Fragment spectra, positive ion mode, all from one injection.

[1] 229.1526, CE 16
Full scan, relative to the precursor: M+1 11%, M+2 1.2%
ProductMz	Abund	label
114.0527	34
114.0890	13
124.0743	27	C7H10NO+
126.0875	13
142.0845	319	C7H12NO2+ (C4H9NO lost)
143.0875	36
170.0791	22	C8H12NO3+ (C3H9N lost)
229.1529	999	C11H21N2O3+ precursor
Annotation: Composition C11H21N2O3+; not identified further. It comes off at 7.1 min.
Structure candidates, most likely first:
- Tmap, CC(C(=O)N1CCCC1C(=O)[O-])[N+](C)(C)C as [M]+: 0.40
- C[N+](C)(C)CCC(=O)N1CCCC1C(=O)O as [M]+ (in silico): 0.03
- not listed: 0.57

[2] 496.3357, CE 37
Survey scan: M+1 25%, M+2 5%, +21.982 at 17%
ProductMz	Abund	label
100.0744	45	C5H10NO+
104.1057	451	C5H14NO+
113.1057	56
124.9979	142	C2H6O4P+
141.1006	60
184.0714	999	C5H15NO4P+
185.0741	42
202.0865	44
238.1086	68
Annotation: Lipid: LPC 16:0 (C24H50NO7P, [M+H]+). It comes off at 4.6 min.

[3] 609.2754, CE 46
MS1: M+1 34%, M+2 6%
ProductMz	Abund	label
112.8946	63
133.0844	74
167.0696	76	C9H11O3+
174.0894	890	C11H12NO+
175.0934	132
192.0991	51
195.0625	999	C10H11O4+
196.0647	82
200.1039	55
221.0194	69
222.0257	56
236.1261	93	C13H18NO3+
282.2779	66
310.3067	147
395.1920	43
397.2101	56	C23H29N2O4+
Annotation: Level 3: C33H40N2O9 | [M+H]+ | Reserpine or isomer | COC(=O)C1C2CC3c4[nH]c5cc(OC)ccc5c4CCN3CC2CC(OC(=O)c2cc(OC)c(OC)c(OC)c2)C1OC. Class: Alkaloids and derivatives > Yohimbine alkaloids. It comes off at 2.5 min.

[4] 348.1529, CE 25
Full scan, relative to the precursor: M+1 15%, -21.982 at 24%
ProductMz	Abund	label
100.0742	485	C5H10NO+
113.1056	303	C6H13N2+
115.0848	465	C5H11N2O+
121.0292	202
135.0087	235
141.1009	211	C7H13N2O+
143.0801	203	C6H11N2O2+
164.9275	206
186.9085	218
202.0876	327
238.1074	509	C15H14N2O+•
265.1187	999	C16H15N3O+•
266.1034	222	C16H14N2O2+•
279.1337	545
281.1479	267	C14H21N2O4+ (C3HNO lost)
321.1440	195
330.1426	192	C17H20N3O4+ (H2O lost)
348.1528	958	C17H22N3O5+ precursor
Annotation: Formula only (level 4): C17H21N3O5, [M+H]+. It comes off at 6.7 min.

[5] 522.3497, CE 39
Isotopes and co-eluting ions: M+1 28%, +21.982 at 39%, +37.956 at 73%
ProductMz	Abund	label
104.1058	999	C5H14NO+
105.1090	54
113.1056	49
124.9980	133	C2H6O4P+
166.0613	44	C5H13NO3P+
184.0713	798	C5H15NO4P+
185.0746	46
238.1071	46
Annotation: Composition C26H53NO7P+; not identified further. Class: Glycerophospholipids. It comes off at 4.9 min.

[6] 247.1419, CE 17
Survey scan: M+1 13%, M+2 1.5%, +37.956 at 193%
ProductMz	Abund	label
118.0633	159	C8H8N+
144.0787	178	C10H10N+
146.0584	999	C9H8NO+
147.0608	77
170.0578	44	C11H8NO+ (C3H11NO lost)
188.0685	915	C11H10NO2+ (C3H9N lost)
189.0717	74
242.2823	61
Annotation: Composition C14H19N2O2+; not identified further. It comes off at 4.9 min.

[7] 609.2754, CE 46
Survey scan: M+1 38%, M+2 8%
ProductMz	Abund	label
114.0634	58
133.0835	55
137.0565	52
160.0718	81
167.0673	58
174.0894	820	C11H12NO+
175.0925	103
192.0999	120	C11H14NO2+
195.0627	999	C10H11O4+
196.0681	151
221.0175	87
224.1249	77
236.1231	90
265.1295	50
310.3066	240
336.1512	55
365.1813	86	C22H25N2O3+
397.2070	62	C23H29N2O4+
Annotation: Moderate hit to Reserpine, COC(=O)C1C2CC3c4[nH]c5cc(OC)ccc5c4CCN3CC2CC(OC(=O)c2cc(OC)c(OC)c(OC)c2)C1OC; C33H40N2O9 as [M+H]+. The formula is firmer than the structure. (Alkaloids and derivatives > Yohimbine alkaloids). It comes off at 3.6 min.

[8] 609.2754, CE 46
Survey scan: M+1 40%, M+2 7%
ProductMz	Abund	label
114.0644	235
133.0849	99
136.0463	197
160.0720	109
174.0893	666	C11H12NO+
175.0918	95
192.1001	188	C11H14NO2+
195.0635	999	C10H11O4+
196.0666	184
200.1042	66	C13H14NO+
224.1239	62
236.1244	138
282.2750	64
310.3128	155
311.3130	66
365.1783	59
443.1729	79
448.1913	56	C23H30NO8+
Annotation: Formula C33H40N2O9, ion [M+H]+. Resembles Reserpine (N12CCc3c([nH]c4cc(OC)ccc34)C1CC1C(CC(OC(=O)c3cc(OC)c(OC)c(OC)c3)C(OC)C1C(=O)OC)C2) but not peak for peak; possibly an isomer. Class: Alkaloids and derivatives / Yohimbine alkaloids. It comes off at 3.4 min.

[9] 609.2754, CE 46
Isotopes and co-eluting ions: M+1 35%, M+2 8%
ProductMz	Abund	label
131.0842	42
174.0893	856	C11H12NO+
175.0918	72
186.0900	60	C12H12NO+
192.0974	64
194.0169	52
195.0631	999	C10H11O4+
196.0672	85
221.0184	50
224.1254	46	C12H18NO3+
236.1235	79
276.1328	54
310.3055	68
365.1814	44	C22H25N2O3+
366.1834	56	C26H24NO+
397.2100	59	C23H29N2O4+
448.1916	62	C23H30NO8+
449.1924	54	C27H29O6+
Annotation: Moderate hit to Reserpine, c1c(C(=O)OC2CC3CN4CCc5c([nH]c6cc(OC)ccc56)C4CC3C(C(=O)OC)C2OC)cc(OC)c(OC)c1OC; C33H40N2O9 as [M+H]+. The formula is firmer than the structure. (Alkaloids and derivatives / Yohimbine alkaloids). It comes off at 4.4 min.

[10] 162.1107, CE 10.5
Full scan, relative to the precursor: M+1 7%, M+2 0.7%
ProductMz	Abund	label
102.0901	51	C5H12NO+ (C2H4O2 lost)
103.0380	209	C4H7O3+ (C3H9N lost)
103.0929	9
162.1113	999	C7H16NO3+ precursor
Annotation: Composition C7H16NO3+; not identified further. It comes off at 6.9 min.

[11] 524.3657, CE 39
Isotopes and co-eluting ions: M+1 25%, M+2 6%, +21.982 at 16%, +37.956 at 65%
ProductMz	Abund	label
104.1058	999	C5H14NO+
105.1092	53
112.8942	46
113.1059	70
115.0854	46
124.9978	106	C2H6O4P+
166.0607	51	C5H13NO3P+
184.0712	835	C5H15NO4P+
Annotation: Composition C26H55NO7P+; not identified further. It comes off at 4.9 min.

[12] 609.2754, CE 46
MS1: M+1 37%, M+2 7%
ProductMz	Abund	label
143.0737	54
174.0894	785	C11H12NO+
175.0932	88
192.1013	62	C11H14NO2+
195.0630	999	C10H11O4+
196.0652	143
204.0986	47
221.0216	46
224.1252	65	C12H18NO3+
236.1247	83
276.1335	67
282.2742	84
310.3065	53
336.1557	62	C21H22NO3+
365.1830	95	C22H25N2O3+
395.1872	51
397.2096	93	C23H29N2O4+
448.1911	53	C23H30NO8+
Annotation: Level 3: C33H40N2O9 | [M+H]+ | Reserpine or isomer | COC(=O)C1C2CC3c4[nH]c5cc(OC)ccc5c4CCN3CC2CC(OC(=O)c2cc(OC)c(OC)c(OC)c2)C1OC. Belongs to Alkaloids and derivatives / Yohimbine alkaloids. It comes off at 4.1 min.

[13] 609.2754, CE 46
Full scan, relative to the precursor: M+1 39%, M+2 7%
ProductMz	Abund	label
112.8940	55
133.0847	59
139.0726	52
143.0719	77
159.0670	54
174.0891	801	C11H12NO+
175.0925	58
192.0981	83
195.0625	999	C10H11O4+
196.0675	97
221.0202	66
236.1265	78	C13H18NO3+
310.3069	172
312.3159	66
336.1549	73	C21H22NO3+
365.1807	119	C19H27NO6+•
387.1072	60
397.2063	59
Annotation: [M+H]+ of C33H40N2O9. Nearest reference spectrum Reserpine, COC(=O)C1C2CC3c4[nH]c5cc(OC)ccc5c4CCN3CC2CC(OC(=O)c2cc(OC)c(OC)c(OC)c2)C1OC; the fit is partial, so an isomer is as likely. It comes off at 2.7 min.

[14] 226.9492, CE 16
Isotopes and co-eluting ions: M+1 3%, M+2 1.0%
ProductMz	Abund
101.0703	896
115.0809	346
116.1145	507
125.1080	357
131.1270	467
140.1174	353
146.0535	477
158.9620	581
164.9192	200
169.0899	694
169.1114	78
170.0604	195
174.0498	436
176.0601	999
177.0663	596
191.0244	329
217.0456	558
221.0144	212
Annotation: Unknown. It comes off at 6.3 min.

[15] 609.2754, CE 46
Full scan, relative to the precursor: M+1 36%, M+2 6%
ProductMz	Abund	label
112.8942	63
133.0844	145
167.0679	83
174.0889	871	C11H12NO+
175.0929	124
192.0992	96	C11H14NO2+
195.0625	999	C10H11O4+
196.0661	115
204.0997	70	C12H14NO2+
218.9675	67
221.0179	139
235.0585	93
236.1252	60	C13H18NO3+
310.3075	125
365.1826	81	C22H25N2O3+
395.1858	64
448.1892	61
605.4197	65
Annotation: Level 3: C33H40N2O9 | [M+H]+ | Reserpine or isomer | COC(=O)C1C2CC3c4[nH]c5cc(OC)ccc5c4CCN3CC2CC(OC(=O)c2cc(OC)c(OC)c(OC)c2)C1OC. (Alkaloids and derivatives > Yohimbine alkaloids). It comes off at 2.3 min.

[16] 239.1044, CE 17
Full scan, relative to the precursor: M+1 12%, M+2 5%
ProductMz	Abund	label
112.0982	45
128.0928	35
131.1165	280	C6H15N2O+
132.1193	15
143.1156	29
152.0364	71	C4H10NO3S+ (C4H9NO lost)
164.0347	14
192.0537	16
221.0933	11	C8H17N2O3S+ (H2O lost)
237.0872	14
239.1045	999	C8H19N2O4S+ precursor
Annotation: C8H18N2O4S, [M+H]+: 4-(2-Hydroxyethyl)-1-piperazineethanesulfonic acid or an isomer (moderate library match). O=S(=O)([O-])CCN1CC[NH+](CCO)CC1. Compound class: Organoheterocyclic compounds > Diazinanes. It comes off at 7.6 min.

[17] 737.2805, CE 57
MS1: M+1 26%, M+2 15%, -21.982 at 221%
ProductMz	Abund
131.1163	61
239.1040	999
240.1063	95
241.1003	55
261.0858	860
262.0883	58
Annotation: No annotation. It comes off at 7.7 min.

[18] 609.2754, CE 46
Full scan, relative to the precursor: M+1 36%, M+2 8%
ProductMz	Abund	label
131.0707	44
144.0792	45	C10H10N+
153.0469	48
159.0642	51	C7H11O4+
162.0902	53
167.0681	111	C9H11O3+
174.0894	751	C11H12NO+
175.0923	102
192.1003	73	C11H14NO2+
195.0631	999	C10H11O4+
196.0675	103
204.1012	55	C12H14NO2+
221.0179	49
226.1205	56
236.1278	92
310.3069	153
365.1830	55	C22H25N2O3+
397.2065	91
Annotation: Level 3: C33H40N2O9 | [M+H]+ | Reserpine or isomer | COC(=O)C1C2CC3c4[nH]c5cc(OC)ccc5c4CCN3CC2CC(OC(=O)c2cc(OC)c(OC)c(OC)c2)C1OC. Compound class: Alkaloids and derivatives > Yohimbine alkaloids. It comes off at 4.3 min.

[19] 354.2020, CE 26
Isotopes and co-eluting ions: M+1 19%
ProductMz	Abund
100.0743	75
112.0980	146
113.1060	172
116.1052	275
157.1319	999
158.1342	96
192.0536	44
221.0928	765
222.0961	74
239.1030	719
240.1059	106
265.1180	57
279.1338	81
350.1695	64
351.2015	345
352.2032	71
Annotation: Not annotated. It comes off at 7.8 min.

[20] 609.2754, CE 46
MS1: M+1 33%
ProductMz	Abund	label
132.0778	41
138.9060	42
152.0429	49
162.0906	53
167.0683	59	C9H11O3+
174.0892	788	C11H12NO+
175.0918	58
192.1000	72	C11H14NO2+
195.0630	999	C10H11O4+
196.0670	99
199.0946	46
236.1250	133	C13H18NO3+
310.3083	108
335.1344	42
365.1837	102	C22H25N2O3+
397.2084	86	C23H29N2O4+
448.1891	56
Annotation: Tentative: Reserpine (C33H40N2O9, [M+H]+), COC(=O)C1C2CC3c4[nH]c5cc(OC)ccc5c4CCN3CC2CC(OC(=O)c2cc(OC)c(OC)c(OC)c2)C1OC, or a close isomer. Belongs to Yohimbine alkaloids. It comes off at 3.7 min.

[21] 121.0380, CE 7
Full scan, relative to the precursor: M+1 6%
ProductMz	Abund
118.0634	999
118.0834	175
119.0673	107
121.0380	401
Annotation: Not annotated. It comes off at 4.9 min.

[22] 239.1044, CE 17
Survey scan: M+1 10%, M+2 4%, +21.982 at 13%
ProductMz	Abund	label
112.0974	52
113.1054	14
128.0932	29
131.1162	276	C6H15N2O+
132.1191	27
143.1162	26	C7H15N2O+ (CH4O3S lost)
152.0360	70	C4H10NO3S+ (C4H9NO lost)
192.0538	23
195.0766	12
221.0921	16
237.0867	14
239.1042	999	C8H19N2O4S+ precursor
Annotation: C8H18N2O4S, [M+H]+: 4-(2-Hydroxyethyl)-1-piperazineethanesulfonic acid or an isomer (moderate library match). O=S(=O)([O-])CCN1CC[NH+](CCO)CC1. It comes off at 7.4 min.

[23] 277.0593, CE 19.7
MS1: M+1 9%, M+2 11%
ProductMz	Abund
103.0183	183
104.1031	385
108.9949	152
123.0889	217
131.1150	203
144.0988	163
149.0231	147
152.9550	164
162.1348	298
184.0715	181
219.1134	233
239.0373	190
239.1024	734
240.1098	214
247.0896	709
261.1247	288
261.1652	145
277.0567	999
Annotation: Not annotated. It comes off at 7.5 min.

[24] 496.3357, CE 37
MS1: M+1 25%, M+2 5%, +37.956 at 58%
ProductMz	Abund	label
104.1057	567	C5H14NO+
124.9976	156
166.0605	41	C5H13NO3P+
184.0716	999	C5H15NO4P+
185.0744	49
Annotation: Lipid: LPC 16:0 (C24H50NO7P, [M+H]+). It comes off at 4.9 min.

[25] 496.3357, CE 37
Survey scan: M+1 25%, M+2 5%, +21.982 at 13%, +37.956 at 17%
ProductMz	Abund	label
104.1057	365	C5H14NO+
113.1058	57
124.9988	104	C2H6O4P+
143.0809	45
184.0714	999	C5H15NO4P+
Annotation: Lipid: LPC 16:0 (C24H50NO7P, [M+H]+). It comes off at 4.7 min.

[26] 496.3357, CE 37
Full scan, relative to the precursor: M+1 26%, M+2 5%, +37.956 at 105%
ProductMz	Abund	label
104.1061	725	C5H14NO+
105.1083	111
113.1053	48
124.9983	172	C2H6O4P+
166.0612	66	C5H13NO3P+
184.0715	999	C5H15NO4P+
185.0751	91
Annotation: Level 3: LPC 16:0 | C24H50NO7P | [M+H]+. It comes off at 5.0 min.

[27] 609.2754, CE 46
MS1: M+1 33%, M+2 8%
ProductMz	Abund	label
102.0887	55
112.8938	56
113.1055	100
141.0993	72
143.0802	52
147.0631	47
161.0806	74
167.0679	50
174.0898	662	C11H12NO+
175.0935	170
195.0630	999	C10H11O4+
196.0658	71
236.1264	109	C13H18NO3+
238.1070	104
310.3097	49
365.1815	113	C22H25N2O3+
397.2066	50
448.1906	107	C23H30NO8+
Annotation: C33H40N2O9, [M+H]+: Reserpine or an isomer (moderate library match). COC(=O)C1C2CC3c4[nH]c5cc(OC)ccc5c4CCN3CC2CC(OC(=O)c2cc(OC)c(OC)c(OC)c2)C1OC. (Alkaloids and derivatives > Yohimbine alkaloids). It comes off at 4.6 min.

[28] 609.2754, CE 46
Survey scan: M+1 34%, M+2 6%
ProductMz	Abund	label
112.8941	65
121.0256	48
121.0632	46
139.0735	60
160.0747	57	C10H10NO+
174.0898	765	C11H12NO+
175.0930	88
195.0629	999	C10H11O4+
196.0653	96
204.0984	51
215.1136	45
221.0183	47
224.1249	53
236.1265	81	C13H18NO3+
310.3076	75
365.1816	85	C22H25N2O3+
366.1850	41
397.2096	63	C23H29N2O4+
Annotation: Formula C33H40N2O9, ion [M+H]+. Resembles Reserpine (COC(=O)C1C2CC3c4[nH]c5cc(OC)ccc5c4CCN3CC2CC(OC(=O)c2cc(OC)c(OC)c(OC)c2)C1OC) but not peak for peak; possibly an isomer. Compound class: Yohimbine alkaloids. It comes off at 3.9 min.

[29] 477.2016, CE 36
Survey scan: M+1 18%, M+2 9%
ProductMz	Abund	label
131.1166	79	C6H15N2O+
239.1042	999
239.1855	47	C12H23N4O+
240.1075	87
Annotation: Composition C16H37N4O8S2+; not identified further. Class: Diazinanes. It comes off at 7.6 min.

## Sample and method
Organism or sample type: Homo sapiens
Instrument: Agilent 6550 QTOF
Material: follicular fluid
Method: HILIC positive mode
This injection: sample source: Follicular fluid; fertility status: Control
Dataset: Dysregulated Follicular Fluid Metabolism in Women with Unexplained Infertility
